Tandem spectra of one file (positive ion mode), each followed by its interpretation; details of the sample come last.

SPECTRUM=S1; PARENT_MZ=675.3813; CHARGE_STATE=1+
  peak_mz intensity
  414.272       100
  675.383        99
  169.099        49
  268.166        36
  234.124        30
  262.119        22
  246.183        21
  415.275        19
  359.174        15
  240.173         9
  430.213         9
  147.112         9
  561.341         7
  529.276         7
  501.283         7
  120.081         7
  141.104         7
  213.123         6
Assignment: Ion C32H51N8O8+, likely [M+H]+ of C32H50N8O8; structure open. Likely class: Carboxylic acids and derivatives. Estimated probability 0.95. Elutes at 2.8 min.
Peaks: 675.383 = C32H51N8O8+ (precursor); 561.341 = C28H45N6O6+ (C4H6N2O2 lost); 529.276 = C26H37N6O6+ (C6H14N2O2 lost); 501.283 = C25H37N6O5+ (C7H14N2O3 lost); 414.272 = C19H36N5O5+; 359.174 = C19H19N8+; 268.166 = C13H22N3O3+; 262.119 = C13H16N3O3+; 234.124 = C12H16N3O2+; 213.123 = C10H17N2O3+; 147.112 = C6H15N2O2+; 120.081 = C8H10N+
Structure candidates for C32H50N8O8 [M+H]+, most likely first: CC(NC(=O)C1CCCN1C(=O)C(Cc1ccccc1)NC(=O)C(N)CC(N)=O)C(=O)NC(C(=O)NC(CCCCN)C(=O)O)C(C)C (in silico): 0.22; not listed: 0.78

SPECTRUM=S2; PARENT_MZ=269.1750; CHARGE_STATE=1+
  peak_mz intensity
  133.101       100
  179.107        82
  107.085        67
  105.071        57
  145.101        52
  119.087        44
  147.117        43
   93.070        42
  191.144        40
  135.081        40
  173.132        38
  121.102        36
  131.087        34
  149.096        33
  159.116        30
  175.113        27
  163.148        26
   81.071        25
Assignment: Ion formula C15H25O4+; adduct and structure open. Likely class: Prenol lipids. Estimated probability 1.00. Elutes at 2.9 min.
Peaks: 191.144 = C13H19O+ (C2H6O3 lost); 179.107 = C11H15O2+ (C4H10O2 lost); 173.132 = C13H17+ (C2H8O4 lost); 163.148 = C12H19+ (C3H6O4 lost); 149.096 = C10H13O+ (C5H12O3 lost); 147.117 = C11H15+ (C4H10O4 lost); 145.101 = C11H13+ (C4H12O4 lost); 135.081 = C9H11O+ (C6H14O3 lost); 133.101 = C10H13+ (C5H12O4 lost); 121.102 = C9H13+ (C6H12O4 lost); 119.087 = C9H11+ (C6H14O4 lost); 107.085 = C8H11+ (C7H14O4 lost); 105.071 = C8H9+ (C7H16O4 lost); 93.070 = C7H9+ (C8H16O4 lost); 81.071 = C6H9+ (C9H16O4 lost)
Structure candidates for C15H24O4 [M+H]+, most likely first: Deoxydihydro-artemisinin, CC1CCC2C(C)C(O)OC3OC4(C)CCC1C32O4: 0.06; CC1CCC2C(C)COC3OC4(C)CCC1C32OO4: 0.04; not listed: 0.90

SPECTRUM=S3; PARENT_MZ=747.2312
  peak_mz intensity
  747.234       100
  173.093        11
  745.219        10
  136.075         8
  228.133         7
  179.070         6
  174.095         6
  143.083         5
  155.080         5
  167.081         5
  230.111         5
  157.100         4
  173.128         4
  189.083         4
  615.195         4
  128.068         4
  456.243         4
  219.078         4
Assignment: No confident match or formula. Elutes at 3.0 min.

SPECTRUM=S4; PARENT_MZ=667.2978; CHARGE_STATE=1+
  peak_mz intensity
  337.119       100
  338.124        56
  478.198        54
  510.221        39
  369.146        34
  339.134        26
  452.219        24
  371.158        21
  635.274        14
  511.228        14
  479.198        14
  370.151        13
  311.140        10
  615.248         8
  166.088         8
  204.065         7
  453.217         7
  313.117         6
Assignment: Ion C34H43N4O10+, likely [M+H]+ of C34H42N4O10; structure open. Estimated probability 0.94. Elutes at 3.7 min.
Peaks: 635.274 = C33H39N4O9+ (CH4O lost); 615.248 = C33H35N4O8+ (CH8O2 lost); 511.228 = C24H35N2O10+ (C10H8N2 lost); 510.221 = C24H34N2O10+•; 478.198 = C26H28N3O6+ (C8H15NO4 lost); 453.217 = C29H29N2O3+; 452.219 = C25H30N3O5+; 371.158 = C15H23N4O7+; 369.146 = C20H21N2O5+; 339.134 = C19H19N2O4+; 338.124 = C16H20NO7+; 337.119 = C19H17N2O4+; 311.140 = C18H19N2O3+
Structure candidates for C34H42N4O10 [M+H]+, most likely first: COC(=O)C1C(=O)c2c([nH]c(CC3NC(=O)C(C)=C3CCO)c2C)C1c1[nH]c(CC2NC(=O)C(C(O)CO)=C2C)c(C)c1CCC(=O)O (in silico): 0.16; not listed: 0.84

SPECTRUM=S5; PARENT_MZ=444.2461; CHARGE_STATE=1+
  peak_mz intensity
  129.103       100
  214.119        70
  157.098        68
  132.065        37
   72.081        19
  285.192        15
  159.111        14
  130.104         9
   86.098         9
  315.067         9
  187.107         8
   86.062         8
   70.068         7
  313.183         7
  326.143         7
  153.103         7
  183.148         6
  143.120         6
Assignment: Ion C19H34N5O7+, likely [M+H]+ of C19H33N5O7; structure open. Likely class: Carboxylic acids and derivatives. Estimated probability 0.97. Elutes at 2.5 min.
Peaks: 285.192 = C13H25N4O3+ (C6H9NO4 lost); 214.119 = C9H16N3O3+; 157.098 = C7H13N2O2+; 153.103 = C8H13N2O+; 132.065 = C5H10NO3+; 129.103 = C6H13N2O+; 72.081 = C4H10N+
Structure candidates for C19H33N5O7 [M+H]+, most likely first: CC(C)C(NC(=O)CN)C(=O)NCC(=O)NC(C(=O)N1CC(O)CC1C(=O)O)C(C)C (in silico): 0.18; not listed: 0.82

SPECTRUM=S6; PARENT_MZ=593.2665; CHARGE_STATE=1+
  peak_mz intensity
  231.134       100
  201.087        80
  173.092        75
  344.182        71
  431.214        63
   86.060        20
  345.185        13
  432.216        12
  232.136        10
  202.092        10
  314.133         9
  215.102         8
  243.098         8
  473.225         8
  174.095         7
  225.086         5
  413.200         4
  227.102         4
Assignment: Ion C24H41N4O13+, likely [M+H]+ of C24H40N4O13; structure open. Estimated probability 0.93. Elutes at 0.5 min.
Peaks: 431.214 = C18H31N4O8+ (C6H10O5 lost); 344.182 = C15H26N3O6+; 243.098 = C10H15N2O5+; 231.134 = C10H19N2O4+; 225.086 = C10H13N2O4+; 215.102 = C9H15N2O4+; 201.087 = C8H13N2O4+; 173.092 = C7H13N2O3+; 86.060 = C4H8NO+
Structure candidates for C24H40N4O13 [M+H]+, most likely first: CC(C)C(NC(=O)C1CC(O)CN1C(=O)C1CC(O)CN1C(=O)C(N)COC1OC(CO)C(O)C(O)C1O)C(=O)O (in silico): 0.14; not listed: 0.86

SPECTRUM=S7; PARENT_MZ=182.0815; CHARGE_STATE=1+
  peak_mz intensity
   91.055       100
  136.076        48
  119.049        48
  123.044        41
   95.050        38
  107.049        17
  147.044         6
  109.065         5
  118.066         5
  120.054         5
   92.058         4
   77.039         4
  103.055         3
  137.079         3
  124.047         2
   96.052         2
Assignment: Putatively Tyrosine (C9H11NO3, [M+H]+): NC(Cc1ccc(O)cc1)C(=O)O. Elutes at 0.4 min.
Peaks: 147.044 = C9H7O2+ (H2O + NH3 lost); 136.076 = C8H10NO+ tyrosine immonium; 123.044 = C7H7O2+ (C2H5NO lost); 119.049 = C8H7O+ (CH5NO2 lost); 118.066 = C8H8N+ (CH2O2 + H2O lost); 109.065 = C7H9O+ (piece *Cc1ccc(O)cc1); 107.049 = C7H7O+ hydroxybenzyl; 103.055 = C8H7+ (CH5NO3 lost); 95.050 = C6H7O+ (piece *c1ccc(O)cc1); 91.055 = C7H7+ benzyl/tropylium; 77.039 = C6H5+ phenyl

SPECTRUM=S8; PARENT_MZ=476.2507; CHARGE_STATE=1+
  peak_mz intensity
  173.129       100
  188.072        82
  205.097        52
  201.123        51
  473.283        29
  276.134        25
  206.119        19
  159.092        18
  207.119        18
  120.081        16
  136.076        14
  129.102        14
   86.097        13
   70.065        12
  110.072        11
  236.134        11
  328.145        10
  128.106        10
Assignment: Ion C23H34N5O6+, likely [M+H]+ of C23H33N5O6; structure open. Estimated probability 0.94. Elutes at 3.3 min.
Peaks: 328.145 = C21H18N3O+ (C2H16N2O5 lost); 276.134 = C14H18N3O3+; 205.097 = C11H13N2O2+; 201.123 = C9H17N2O3+; 188.072 = C11H10NO2+; 173.129 = C8H17N2O2+; 159.092 = C10H11N2+; 136.076 = C8H10NO+; 129.102 = C6H13N2O+; 120.081 = C8H10N+; 110.072 = C5H8N3+; 86.097 = C5H12N+; 70.065 = C4H8N+
Structure candidates for C23H33N5O6 [M+H]+, most likely first: CC(C)CC(NC(=O)C(N)CO)C(=O)NC(C)C(=O)NC(Cc1c[nH]c2ccccc12)C(=O)O (in silico): 0.08; CCC(C)C(NC(=O)C(N)CO)C(=O)NC(C)C(=O)NC(Cc1c[nH]c2ccccc12)C(=O)O (in silico): 0.03; not listed: 0.89

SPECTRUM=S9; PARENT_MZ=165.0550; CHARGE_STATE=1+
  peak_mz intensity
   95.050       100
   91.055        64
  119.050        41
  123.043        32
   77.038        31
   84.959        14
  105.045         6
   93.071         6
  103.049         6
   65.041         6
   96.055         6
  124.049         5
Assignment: Ion formula C9H9O3+; adduct and structure open. Estimated probability 1.00. Elutes at 0.4 min.
Peaks: 119.050 = C8H7O+ (CH2O2 lost); 95.050 = C6H7O+ (C3H2O2 lost); 91.055 = C7H7+ (C2H2O3 lost); 77.038 = C6H5+ (C3H4O3 lost)

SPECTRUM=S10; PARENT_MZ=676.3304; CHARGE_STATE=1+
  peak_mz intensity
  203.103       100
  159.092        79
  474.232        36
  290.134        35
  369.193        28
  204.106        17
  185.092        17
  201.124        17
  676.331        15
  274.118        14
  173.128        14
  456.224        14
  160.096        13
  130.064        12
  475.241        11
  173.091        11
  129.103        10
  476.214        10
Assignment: Ion C31H46N7O10+, likely [M+H]+ of C31H45N7O10; structure open. Estimated probability 0.98. Elutes at 3.0 min.
Peaks: 676.331 = C31H46N7O10+ (precursor); 476.214 = C22H30N5O7+; 475.241 = C20H35N4O9+; 474.232 = C18H32N7O8+; 369.193 = C20H25N4O3+; 203.103 = C8H15N2O4+; 201.124 = C9H17N2O3+; 185.092 = C8H13N2O3+; 173.128 = C8H17N2O2+; 159.092 = C10H11N2+; 129.103 = C6H13N2O+
Structure candidates for C31H45N7O10 [M+H]+, most likely first: CC(C)C(N)C(=O)NC(C(=O)NC(Cc1c[nH]c2ccccc12)C(=O)NC(CO)C(=O)N1CCCC1C(=O)NC(CO)C(=O)O)C(C)O (in silico): 0.19; not listed: 0.81

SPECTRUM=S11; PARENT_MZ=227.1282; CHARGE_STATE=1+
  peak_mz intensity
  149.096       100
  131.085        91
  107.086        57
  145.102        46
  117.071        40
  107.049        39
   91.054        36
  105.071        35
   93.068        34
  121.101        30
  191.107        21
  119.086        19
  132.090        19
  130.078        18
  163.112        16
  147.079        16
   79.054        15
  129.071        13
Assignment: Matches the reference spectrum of 12-hydroxyjasmonic acid. Formula C12H18O4, ion [M+H]+, structure O=C(O)CC1CCC(=O)C1CC=CCCO. Elutes at 3.1 min.
Peaks: 191.107 = C12H15O2+ (2 H2O lost); 163.112 = C11H15O+ (CH2O2 + H2O lost); 149.096 = C10H13O+ (C2H6O3 lost); 145.102 = C11H13+ (CH6O4 lost); 131.085 = C10H11+ (C2H8O4 lost); 130.078 = C10H10+•; 129.071 = C10H9+ (C2H10O4 lost); 121.101 = C9H13+ (C3H6O4 lost); 119.086 = C9H11+ (C3H8O4 lost); 117.071 = C9H9+ (C3H10O4 lost); 107.086 = C8H11+ (C4H8O4 lost); 107.049 = C7H7O+ (C5H12O3 lost); 91.054 = C7H7+ (C5H12O4 lost); 79.054 = C6H7+ (C6H12O4 lost)

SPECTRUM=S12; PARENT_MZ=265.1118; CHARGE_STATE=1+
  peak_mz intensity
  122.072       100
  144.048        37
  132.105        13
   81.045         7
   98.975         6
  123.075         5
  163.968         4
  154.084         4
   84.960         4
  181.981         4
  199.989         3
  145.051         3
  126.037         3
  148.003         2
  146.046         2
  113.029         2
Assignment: Ion formula C12H17N4OS+; adduct and structure open. Estimated probability 1.00. Elutes at 0.2 min.
Peaks: 144.048 = C6H10NOS+ (C6H7N3 lost); 122.072 = C6H8N3+ (C6H9NOS lost); 81.045 = C4H5N2+ (C8H12N2OS lost)

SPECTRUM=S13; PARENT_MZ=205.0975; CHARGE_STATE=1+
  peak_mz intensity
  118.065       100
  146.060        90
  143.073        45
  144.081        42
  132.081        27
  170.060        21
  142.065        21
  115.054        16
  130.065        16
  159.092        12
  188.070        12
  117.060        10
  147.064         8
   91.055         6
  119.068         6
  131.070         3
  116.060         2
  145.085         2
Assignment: C11H12N2O2, seen as [M+H]+. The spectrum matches Tryptophan, c1cccc2c(CC(N)C(=O)O)c[nH]c12 (MSI level 2). No standard was run, so an isomer is possible. Elutes at 1.1 min.
Peaks: 188.070 = C11H10NO2+ (NH3 lost); 170.060 = C11H8NO+ (H2O + NH3 lost); 159.092 = C10H11N2+ tryptophan immonium; 146.060 = C9H8NO+ (C2H5NO lost); 144.081 = C10H10N+ (CH3NO2 lost); 143.073 = C10H9N+•; 142.065 = C10H8N+ (CH5NO2 lost); 132.081 = C9H10N+ (piece *Cc1c[nH]c2ccccc12); 130.065 = C9H8N+ indolylmethyl (quinolinium); 118.065 = C8H8N+ (piece *c1c[nH]c2ccccc12); 115.054 = C9H7+ (C2H6N2O2 lost); 91.055 = C7H7+ (C4H6N2O2 lost)

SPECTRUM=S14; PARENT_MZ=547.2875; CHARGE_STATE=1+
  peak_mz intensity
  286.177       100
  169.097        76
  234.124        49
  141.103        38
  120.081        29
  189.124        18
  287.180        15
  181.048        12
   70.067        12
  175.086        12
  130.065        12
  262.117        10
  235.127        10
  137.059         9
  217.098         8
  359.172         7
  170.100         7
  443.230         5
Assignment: Ion C26H39N6O7+, likely [M+H]+ of C26H38N6O7; structure open. Likely class: Polypeptides. Estimated probability 0.99. Elutes at 3.4 min.
Peaks: 443.230 = C23H31N4O5+ (C3H8N2O2 lost); 359.172 = C18H23N4O4+ (C8H16N2O3 lost); 286.177 = C13H24N3O4+; 234.124 = C12H16N3O2+; 217.098 = C12H13N2O2+; 189.124 = C8H17N2O3+; 175.086 = C8H9N5+•; 169.097 = C8H13N2O2+; 141.103 = C7H13N2O+; 137.059 = C8H9O2+; 130.065 = C9H8N+; 120.081 = C8H10N+
Structure candidates for C26H38N6O7 [M+H]+, most likely first: CC(NC(=O)C1CCCN1C(=O)C(Cc1ccccc1)NC(=O)C(N)CC(N)=O)C(=O)NC(C(=O)O)C(C)C (in silico): 0.23; not listed: 0.77

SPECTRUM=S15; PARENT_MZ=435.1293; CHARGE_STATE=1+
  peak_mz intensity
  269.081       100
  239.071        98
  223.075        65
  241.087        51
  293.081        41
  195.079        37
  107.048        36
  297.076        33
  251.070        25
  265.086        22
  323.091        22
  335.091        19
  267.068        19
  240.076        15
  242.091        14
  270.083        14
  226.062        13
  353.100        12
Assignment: Ion C21H23O10+, likely [M+H]+ of C21H22O10; structure open. Estimated probability 0.98. Elutes at 2.7 min.
Peaks: 335.091 = C20H15O5+ (CH8O5 lost); 323.091 = C19H15O5+ (C2H8O5 lost); 297.076 = C17H13O5+ (C4H10O5 lost); 293.081 = C18H13O4+ (C3H10O6 lost); 269.081 = C16H13O4+ (C5H10O6 lost); 265.086 = C17H13O3+ (C4H10O7 lost); 251.070 = C16H11O3+ (C5H12O7 lost); 241.087 = C15H13O3+ (C6H10O7 lost); 239.071 = C15H11O3+ (C6H12O7 lost); 226.062 = C14H10O3+•; 223.075 = C15H11O2+; 107.048 = C7H7O+
Structure candidates for C21H22O10 [M+H]+, most likely first: O=C1c2ccc(O)c(C3OC(CO)C(O)C(O)C3O)c2OC1(O)Cc1ccc(O)cc1: 0.24; not listed: 0.76

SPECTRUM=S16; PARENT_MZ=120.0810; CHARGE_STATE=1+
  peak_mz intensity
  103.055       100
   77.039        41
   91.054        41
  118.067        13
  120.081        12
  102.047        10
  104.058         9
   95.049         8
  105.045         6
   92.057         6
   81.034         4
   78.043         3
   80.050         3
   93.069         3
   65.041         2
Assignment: Ion formula C8H10N+; adduct and structure open. Estimated probability 1.00. Elutes at 0.7 min.
Peaks: 120.081 = C8H10N+ (precursor); 103.055 = C8H7+ (NH3 lost); 102.047 = C8H6+•; 91.054 = C7H7+ (CH3N lost); 77.039 = C6H5+ (C2H5N lost)

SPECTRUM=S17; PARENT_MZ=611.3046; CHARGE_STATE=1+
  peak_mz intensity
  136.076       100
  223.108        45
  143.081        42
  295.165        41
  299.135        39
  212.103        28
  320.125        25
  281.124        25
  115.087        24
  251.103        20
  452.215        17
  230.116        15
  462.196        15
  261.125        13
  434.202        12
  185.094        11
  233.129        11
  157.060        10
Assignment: Ion C27H43N6O10+, likely [M+H]+ of C27H42N6O10; structure open. Estimated probability 0.95. Elutes at 3.0 min.
Peaks: 462.196 = C18H30N4O10+•; 452.215 = C20H30N5O7+ (C7H13NO3 lost); 434.202 = C19H32NO10+ (C8H11N5 lost); 320.125 = C15H18N3O5+; 295.165 = C15H23N2O4+; 251.103 = C12H15N2O4+; 233.129 = C13H17N2O2+; 223.108 = C11H15N2O3+; 212.103 = C9H14N3O3+; 157.060 = C6H9N2O3+; 143.081 = C6H11N2O2+; 136.076 = C8H10NO+; 115.087 = C5H11N2O+
Structure candidates for C27H42N6O10 [M+H]+, most likely first: CC(C)CC(NC(=O)C(Cc1ccc(O)cc1)NC(=O)C(CO)NC(=O)C(CO)NC(=O)C(C)NC(=O)C(C)N)C(=O)O (in silico): 0.10; CCC(C)C(NC(=O)C(Cc1ccc(O)cc1)NC(=O)C(CO)NC(=O)C(CO)NC(=O)C(C)NC(=O)C(C)N)C(=O)O (in silico): 0.05; not listed: 0.85

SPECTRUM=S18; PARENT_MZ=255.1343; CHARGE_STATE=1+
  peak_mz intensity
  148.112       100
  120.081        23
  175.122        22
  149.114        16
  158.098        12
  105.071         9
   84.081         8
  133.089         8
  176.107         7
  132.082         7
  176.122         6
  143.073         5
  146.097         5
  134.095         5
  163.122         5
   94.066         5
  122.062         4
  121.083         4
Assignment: Ion C12H19N2O4+, likely [M+H]+ of C12H18N2O4; structure open. Estimated probability 0.90. Elutes at 1.0 min.
Peaks: 176.107 = C11H14NO+ (CH5NO3 lost); 175.122 = C11H15N2+ (CH4O4 lost); 163.122 = C10H15N2+ (C2H4O4 lost); 158.098 = C11H12N+ (CH7NO4 lost); 148.112 = C10H14N+ (C2H5NO4 lost); 146.097 = C10H12N+ (C2H7NO4 lost); 120.081 = C8H10N+ (C4H9NO4 lost); 94.066 = C6H8N+ (C6H11NO4 lost); 84.081 = C5H10N+ (C7H9NO4 lost)
Structure candidates for C12H18N2O4 [M+H]+, most likely first: pyrraline, NC(CCCCn1c(C=O)ccc1CO)C(=O)O: 0.30; not listed: 0.70

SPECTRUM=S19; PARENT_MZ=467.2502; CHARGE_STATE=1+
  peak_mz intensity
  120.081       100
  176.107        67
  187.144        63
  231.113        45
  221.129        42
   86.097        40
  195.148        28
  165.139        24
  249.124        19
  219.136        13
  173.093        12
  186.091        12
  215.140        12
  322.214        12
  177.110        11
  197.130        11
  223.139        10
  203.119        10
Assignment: Ion C22H35N4O7+, likely [M+H]+ of C22H34N4O7; structure open. Estimated probability 0.97. Elutes at 3.1 min.
Peaks: 249.124 = C13H17N2O3+; 231.113 = C13H15N2O2+; 221.129 = C12H17N2O2+; 219.136 = C12H17N3O+•; 203.119 = C12H15N2O+; 187.144 = C9H19N2O2+; 186.091 = C12H12NO+; 176.107 = C11H14NO+; 173.093 = C7H13N2O3+; 165.139 = C10H17N2+; 120.081 = C8H10N+; 86.097 = C5H12N+
Structure candidates for C22H34N4O7 [M+H]+, most likely first: CC(C)CC(NC(=O)C(NC(=O)C(N)Cc1ccccc1)C(C)O)C(=O)NC(CO)C(=O)O (in silico): 0.16; CCC(C)C(NC(=O)C(NC(=O)C(N)Cc1ccccc1)C(C)O)C(=O)NC(CO)C(=O)O (in silico): 0.07; not listed: 0.77

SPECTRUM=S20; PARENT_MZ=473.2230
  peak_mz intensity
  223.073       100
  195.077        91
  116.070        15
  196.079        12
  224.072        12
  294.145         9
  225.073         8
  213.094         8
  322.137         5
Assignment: No confident match or formula. Elutes at 2.1 min.

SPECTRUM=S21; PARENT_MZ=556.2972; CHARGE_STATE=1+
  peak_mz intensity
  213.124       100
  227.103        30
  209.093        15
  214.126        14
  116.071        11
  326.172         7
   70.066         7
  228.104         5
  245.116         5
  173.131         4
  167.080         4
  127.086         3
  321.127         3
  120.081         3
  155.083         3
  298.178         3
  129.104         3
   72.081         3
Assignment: Ion C25H42N5O9+, likely [M+H]+ of C25H41N5O9; structure open. Estimated probability 0.98. Elutes at 2.8 min.
Peaks: 326.172 = C15H24N3O5+; 227.103 = C10H15N2O4+; 213.124 = C10H17N2O3+; 209.093 = C10H13N2O3+; 116.071 = C5H10NO2+; 70.066 = C4H8N+
Structure candidates for C25H41N5O9 [M+H]+, most likely first: CC(=O)NC(C(=O)NC(C(=O)NC(C(=O)N1CCCC1C(=O)N1CCCC1C(=O)O)C(C)C)C(C)O)C(C)O (in silico): 0.21; not listed: 0.79

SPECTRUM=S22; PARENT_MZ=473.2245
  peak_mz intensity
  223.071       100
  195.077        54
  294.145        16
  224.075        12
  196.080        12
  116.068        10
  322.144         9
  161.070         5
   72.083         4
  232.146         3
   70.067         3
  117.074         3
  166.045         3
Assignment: No annotation. Elutes at 1.6 min.

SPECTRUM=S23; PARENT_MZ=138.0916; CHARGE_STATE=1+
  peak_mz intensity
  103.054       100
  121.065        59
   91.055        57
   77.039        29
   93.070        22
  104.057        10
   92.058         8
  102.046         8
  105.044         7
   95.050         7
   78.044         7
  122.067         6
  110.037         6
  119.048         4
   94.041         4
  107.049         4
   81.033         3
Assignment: Neutral formula C8H11NO ([M+H]+); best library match Tyramine, SMILES NCCc1ccc(O)cc1. No standard was run, so an isomer is possible. Elutes at 0.4 min.
Peaks: 121.065 = C8H9O+ (NH3 lost); 103.054 = C8H7+ (H2O + NH3 lost); 95.050 = C6H7O+ (C2H5N lost); 93.070 = C7H9+ (CH3NO lost); 91.055 = C7H7+ benzyl/tropylium; 77.039 = C6H5+ phenyl

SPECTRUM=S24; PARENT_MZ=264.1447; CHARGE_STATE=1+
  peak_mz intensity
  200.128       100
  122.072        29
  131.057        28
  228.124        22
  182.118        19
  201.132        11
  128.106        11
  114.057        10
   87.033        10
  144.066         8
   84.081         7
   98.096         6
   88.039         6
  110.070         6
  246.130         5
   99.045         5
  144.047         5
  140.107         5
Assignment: Ion C11H22NO6+, likely [M+H]+ of C11H21NO6; structure open. Estimated probability 0.95. Elutes at 0.5 min.
Peaks: 228.124 = C11H18NO4+ (2 H2O lost); 200.128 = C10H18NO3+ (CH2O2 + H2O lost); 182.118 = C10H16NO2+ (CH6O4 lost); 144.066 = C6H10NO3+ (C5H12O3 lost); 140.107 = C8H14NO+ (C3H8O5 lost); 128.106 = C7H14NO+ (C4H8O5 lost); 122.072 = C8H10O+•; 99.045 = C5H7O2+ (C6H15NO4 lost); 98.096 = C6H12N+ (C5H10O6 lost); 88.039 = C3H6NO2+ (C8H16O4 lost); 84.081 = C5H10N+ (C6H12O6 lost)
Structure candidates for C11H21NO6 [M+H]+, most likely first: CC(C)CC(NCC(=O)C(O)C(O)CO)C(=O)O: 0.19; CC(C)CC(NCC1(O)OCC(O)C1O)C(=O)O (in silico): 0.16; not listed: 0.65

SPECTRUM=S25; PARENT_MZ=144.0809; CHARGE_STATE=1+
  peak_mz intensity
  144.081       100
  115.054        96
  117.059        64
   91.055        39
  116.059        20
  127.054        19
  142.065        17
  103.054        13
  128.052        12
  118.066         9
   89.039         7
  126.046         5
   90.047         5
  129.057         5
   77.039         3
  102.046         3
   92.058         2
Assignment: Ion formula C10H10N+; adduct and structure open. Estimated probability 1.00. Elutes at 1.6 min.
Peaks: 144.081 = C10H10N+ (precursor); 127.054 = C10H7+ (NH3 lost); 118.066 = C8H8N+ (C2H2 lost); 115.054 = C9H7+ (CH3N lost); 103.054 = C8H7+ (C2H3N lost); 91.055 = C7H7+ (C3H3N lost); 89.039 = C7H5+ (C3H5N lost)

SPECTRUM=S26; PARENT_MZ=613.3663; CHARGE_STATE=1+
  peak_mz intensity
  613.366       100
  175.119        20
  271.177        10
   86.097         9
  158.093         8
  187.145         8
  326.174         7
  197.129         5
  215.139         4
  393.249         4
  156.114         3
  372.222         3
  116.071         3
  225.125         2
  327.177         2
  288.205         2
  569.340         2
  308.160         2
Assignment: Ion C27H49N8O8+, likely [M+H]+ of C27H48N8O8; structure open. Estimated probability 0.94. Elutes at 3.3 min.
Peaks: 613.366 = C27H49N8O8+ (precursor); 569.340 = C25H45N8O7+ (C2H4O lost); 308.160 = C13H20N6O3+•; 271.177 = C12H23N4O3+; 215.139 = C10H19N2O3+; 197.129 = C10H17N2O2+; 187.145 = C9H19N2O2+; 175.119 = C6H15N4O2+; 158.093 = C6H12N3O2+; 156.114 = C7H14N3O+; 116.071 = C5H10NO2+; 86.097 = C5H12N+

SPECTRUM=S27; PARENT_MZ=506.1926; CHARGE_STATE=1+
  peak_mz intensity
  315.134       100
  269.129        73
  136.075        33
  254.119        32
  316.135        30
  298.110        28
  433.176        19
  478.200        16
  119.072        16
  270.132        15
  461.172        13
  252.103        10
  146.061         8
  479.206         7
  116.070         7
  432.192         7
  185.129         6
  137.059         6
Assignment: Ion C27H28N3O7+, likely [M+H]+ of C27H27N3O7; structure open. Likely class: Carboxylic acids and derivatives. Estimated probability 0.97. Elutes at 2.9 min.
Peaks: 461.172 = C26H25N2O6+ (CH3NO lost); 433.176 = C25H25N2O5+ (C2H3NO2 lost); 432.192 = C25H26N3O4+ (C2H2O3 lost); 315.134 = C17H19N2O4+ (C10H9NO3 lost); 298.110 = C20H14N2O+•; 269.129 = C16H17N2O2+; 254.119 = C16H16NO2+; 252.103 = C16H14NO2+; 185.129 = C9H17N2O2+; 146.061 = C9H8NO+; 136.075 = C8H10NO+; 116.070 = C5H10NO2+
Structure candidates for C27H27N3O7 [M+H]+, most likely first: NC1Cc2ccc(O)c(c2)Oc2ccc(cc2)CC(C(=O)O)NC(=O)C(Cc2ccc(O)cc2)NC1=O (in silico): 0.14; NC1Cc2ccc(cc2)Oc2cc(ccc2O)CC(C(=O)O)N=C(O)C(Cc2ccc(O)cc2)N=C1O (in silico): 0.03; not listed: 0.83

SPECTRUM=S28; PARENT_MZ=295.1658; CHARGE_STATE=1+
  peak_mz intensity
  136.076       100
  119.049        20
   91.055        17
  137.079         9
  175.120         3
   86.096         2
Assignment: H-Tyr-Leu-OH, CC(C)CC(NC(=O)C(N)Cc1ccc(O)cc1)C(=O)O or a close isomer (C15H22N2O4, [M+H]+). Estimated probability 0.95. Elutes at 2.6 min.
Peaks: 136.076 = C8H10NO+ (C7H13NO3 lost); 119.049 = C8H7O+ (C7H16N2O3 lost); 91.055 = C7H7+
Structure candidates for C15H22N2O4 [M+H]+, most likely first: H-Tyr-Leu-OH, CC(C)CC(NC(=O)C(N)Cc1ccc(O)cc1)C(=O)O: 0.41; H-Tyr-Ile-OH, CCC(C)C(NC(=O)C(N)Cc1ccc(O)cc1)C(=O)O: 0.09; not listed: 0.50

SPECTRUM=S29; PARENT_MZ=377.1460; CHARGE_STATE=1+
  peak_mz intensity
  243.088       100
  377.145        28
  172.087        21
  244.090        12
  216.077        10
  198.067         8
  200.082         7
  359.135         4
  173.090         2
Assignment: Neutral formula C17H20N4O6 ([M+H]+); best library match Riboflavin, SMILES Cc1cc2nc3c(=O)[nH]c(=O)nc-3n(CC(O)C(O)C(O)CO)c2cc1C. Regioisomers cannot be ruled out by MS2. Elutes at 3.0 min.
Peaks: 377.145 = C17H21N4O6+ (precursor); 359.135 = C17H19N4O5+ (H2O lost); 243.088 = C12H11N4O2+ (piece *n1c2nc(=O)[nH]c(=O)c-2nc2cc(C)c(C)cc21); 200.082 = C11H10N3O+ (C6H11NO5 lost); 198.067 = C11H8N3O+ (C6H13NO5 lost); 172.087 = C10H10N3+

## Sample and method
Organism or sample type: Acinonyx jubatus
MS platform: maXis
Method: C18 positive ESI maXis
Health: healthy
Treatment: original diet (Special Beef)
Material: feces
Dataset: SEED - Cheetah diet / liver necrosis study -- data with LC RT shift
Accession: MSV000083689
